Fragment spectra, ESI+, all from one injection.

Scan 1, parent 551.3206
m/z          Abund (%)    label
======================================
551.3214     9            C30H47O9+ precursor
533.3099     20           C30H45O8+ (H2O lost)
429.2987     46           C27H41O4+
306.2139     9
305.2104     88           C19H29O3+
288.2033     10
287.1999     100          C19H27O2+
275.1998     9            C18H27O2+
269.1895     22           C19H25O+
251.1791     13           C19H23+
227.1790     9            C17H23+
187.1478     8            C14H19+
173.1321     19           C13H17+
161.1321     9            C12H17+
159.1165     8            C12H15+
147.1166     12           C11H15+
145.1009     16           C11H13+
121.1009     9
113.0595     13           C6H9O2+
107.0853     8            C8H11+
97.0646      9            C6H9O+
95.0490      14           C6H7O+
Annotation?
Best ion formula, uncertain: C30H47O9+. Estimated probability 0.58. Retention time: 5.5 min.

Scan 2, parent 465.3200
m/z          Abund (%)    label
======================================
465.3203     25           C27H45O6+ precursor
448.3125     7
447.3094     45           C27H43O5+ (H2O lost)
389.2678     12           C24H37O4+ (C3H8O2 lost)
306.2140     12
305.2104     100          C19H29O3+
288.2033     10
287.2000     97           C19H27O2+
275.1998     9            C18H27O2+
269.1896     33
251.1790     16           C19H23+
227.1787     7            C17H23+
191.1063     7            C12H15O2+
173.1322     14           C13H17+
161.1322     8            C12H17+
159.1164     6            C12H15+
147.1166     9            C11H15+
145.1008     13           C11H13+
121.1010     8
113.0594     10           C6H9O2+
107.0853     6            C8H11+
85.0646      12           C5H9O+
Identity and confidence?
Composition C27H45O6+; not identified further. Class: Steroids and steroid derivatives. Estimated probability 1.00. Retention time: 5.5 min.

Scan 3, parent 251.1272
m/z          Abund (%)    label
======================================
251.1271     100          C14H19O4+ precursor
233.1165     9            C14H17O3+ (H2O lost)
223.1323     10           C13H19O3+ (CO lost)
219.1012     17           C13H15O3+ (CH4O lost)
205.1219     9            C13H17O2+ (CH2O2 lost)
191.1064     11           C12H15O2+ (C2H4O2 lost)
183.0648     10           C9H11O4+ (C5H8 lost)
177.0909     6            C11H13O2+ (C3H6O2 lost)
175.1115     5            C12H15O+ (C2H4O3 lost)
173.0956     8            C12H13O+ (C2H6O3 lost)
167.0699     11           C9H11O3+ (C5H8O lost)
163.1113     5            C11H15O+ (C3H4O3 lost)
163.0750     6            C10H11O2+ (C4H8O2 lost)
147.1166     5            C11H15+
145.1010     10           C11H13+
141.0544     16           C7H9O3+
139.0750     7            C8H11O2+
139.0387     53           C7H7O3+
135.0438     8            C8H7O2+
111.0802     11           C7H11O+
83.0490      29           C5H7O+
83.0126      21           C4H3O2+
Identity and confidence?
Likely formula C14H18O4 ([M+H]+, ion C14H19O4+). Class: Pyrans. Estimated probability 0.88. Retention time: 5.5 min.
Structure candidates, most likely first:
  CC=C(C)C1OC1(C)c1cc(OC)c(C)c(=O)o1 as [M+H]+ (in silico) 0.09
  COc1cc(C(C)(O)C=C(C)C(C)O)oc(=O)c1C as [M+H-H2O]+ 0.03
  something else 0.88

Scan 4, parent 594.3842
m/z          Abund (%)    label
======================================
594.3842     51           C30H52N5O7+ precursor
566.3893     33           C29H52N5O6+ (CO lost)
482.3025     7
481.2993     48           C24H41N4O6+
454.3088     9
453.3058     66           C23H41N4O5+
368.2542     15           C19H34N3O4+
340.2219     9            C17H30N3O4+
283.1645     7            C14H23N2O4+
279.2058     6            C16H27N2O2+
271.1645     11           C13H23N2O4+
255.1697     7            C13H23N2O3+
212.1276     15           C11H18NO3+
199.1436     6            C10H19N2O2+
195.1206     6
194.1171     100          C11H16NO2+
175.1073     14           C7H15N2O3+
166.1222     8            C10H16NO+
157.0968     30           C7H13N2O2+
114.0547     10           C5H8NO2+
70.0650      6            C4H8N+
58.0653      19           C3H8N+
Which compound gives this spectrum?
Likely formula C30H51N5O7 ([M+H]+, ion C30H52N5O7+). Class: Peptidomimetics. Estimated probability 1.00. Retention time: 5.4 min.
Structure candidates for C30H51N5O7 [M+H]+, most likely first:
  Destruxin B, CCC(C)C1N=C(O)C2CCCN2C(=O)C(CC(C)C)OC(=O)CCN=C(O)C(C)N(C)C(=O)C(C(C)C)N(C)C1=O 0.11
  Bursaphelocide-B, CCC(C)C1N=C(O)C2CCCN2C(=O)C(C(C)CC)OC(=O)CCN=C(O)C(C)N(C)C(=O)C(C(C)C)N(C)C1=O 0.04
  something else 0.85

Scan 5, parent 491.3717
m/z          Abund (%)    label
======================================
455.3516     53           C30H47O3+ (2 H2O lost)
437.3399     27           C30H45O2+ (3 H2O lost)
359.2936     82           C24H39O2+
329.2467     54           C22H33O2+
249.1853     22           C16H25O2+
223.1688     29           C14H23O2+
201.1636     25           C15H21+
187.1477     21           C14H19+
167.1062     27           C10H15O2+
147.1164     28           C11H15+
143.1064     25           C8H15O2+
135.1166     46           C10H15+
133.1010     33           C10H13+
123.1165     62           C9H15+
121.1008     39
115.0751     100          C6H11O2+
109.1010     52           C8H13+
107.0853     42           C8H11+
97.1011      20           C7H13+
95.0854      44           C7H11+
81.0697      28           C6H9+
71.0491      49           C4H7O+
Which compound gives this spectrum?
Composition C30H51O5+; not identified further. Estimated probability 1.00. Retention time: 5.6 min.

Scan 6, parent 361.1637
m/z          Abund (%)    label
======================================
361.1628     37           C20H25O6+ precursor
343.1525     3
302.1465     5
301.1427     38           C18H21O4+ (C2H4O2 lost)
291.1584     7            C17H23O4+ (C3H2O2 lost)
273.1479     19           C17H21O3+ (C3H4O3 lost)
245.1528     4            C16H21O2+
203.0697     3
198.0835     4
197.0804     56           C10H13O4+
179.1063     4
165.0907     17           C10H13O2+
163.0749     4
161.0592     8            C10H9O2+
137.0595     10           C8H9O2+
124.0471     5
123.0437     100          C7H7O2+
109.1010     5            C8H13+
95.0853      4
95.0489      7            C6H7O+
81.0698      5            C6H9+
67.0541      4
Best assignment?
Composition C20H25O6+; not identified further. Estimated probability 1.00. Retention time: 5.4 min.

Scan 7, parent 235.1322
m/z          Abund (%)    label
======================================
235.1321     100          C14H19O3+ precursor
217.1206     10
217.0855     24
195.0649     16
193.1222     3            C12H17O2+ (C2H2O lost)
191.0698     10           C11H11O3+ (C3H8 lost)
189.1267     6            C13H17O+ (CH2O2 lost)
189.0908     10           C12H13O2+ (C2H6O lost)
185.0592     4
180.0735     3
179.1051     3
179.0699     47           C10H11O3+ (C4H8 lost)
175.1110     6            C12H15O+ (C2H4O2 lost)
175.0749     8            C11H11O2+ (C3H8O lost)
161.0958     5            C11H13O+ (C3H6O2 lost)
161.0594     7            C10H9O2+ (C4H10O lost)
151.0749     4            C9H11O2+ (C5H8O lost)
147.1167     3            C11H15+ (C3H4O3 lost)
139.0387     27           C7H7O3+ (C7H12 lost)
95.0853      4            C7H11+
83.0490      8            C5H7O+
57.0701      60           C4H9+
Which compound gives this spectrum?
Composition C14H19O3+; not identified further. Estimated probability 0.99. Retention time: 5.5 min.

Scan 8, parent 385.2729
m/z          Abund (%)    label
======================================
385.2730     81           C25H37O3+ precursor
367.2621     47           C25H35O2+ (H2O lost)
349.2516     28           C25H33O+ (2 H2O lost)
231.1375     40           C15H19O2+
215.1790     45           C16H23+
185.1321     34           C14H17+
163.1478     29           C12H19+
159.1165     45           C12H15+
149.1322     53           C11H17+
147.1165     38           C11H15+
145.1008     34           C11H13+
135.1166     63           C10H15+
133.1010     42           C10H13+
123.1166     33           C9H15+
121.1010     73
119.0853     54           C9H11+
109.1010     66           C8H13+
107.0853     100          C8H11+
105.0697     35           C8H9+
95.0853      96           C7H11+
93.0697      72           C7H9+
81.0697      90           C6H9+
What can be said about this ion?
Composition C25H37O3+; not identified further. Class: Prenol lipids. Estimated probability 1.00. Retention time: 5.6 min.

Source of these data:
Source: Alternaria
Acquired on: Q Exactive
Preparation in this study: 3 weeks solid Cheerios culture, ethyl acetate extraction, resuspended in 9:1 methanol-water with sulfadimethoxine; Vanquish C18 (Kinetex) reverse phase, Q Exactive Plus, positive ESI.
Material: fungal culture extract
Extract: ethyl acetate
Time: 3 weeks
Method: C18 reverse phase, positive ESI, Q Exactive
Data set: Chemical and Genetic Fungal Diversity
Keywords: LCMS, ALTERNARIA
Repository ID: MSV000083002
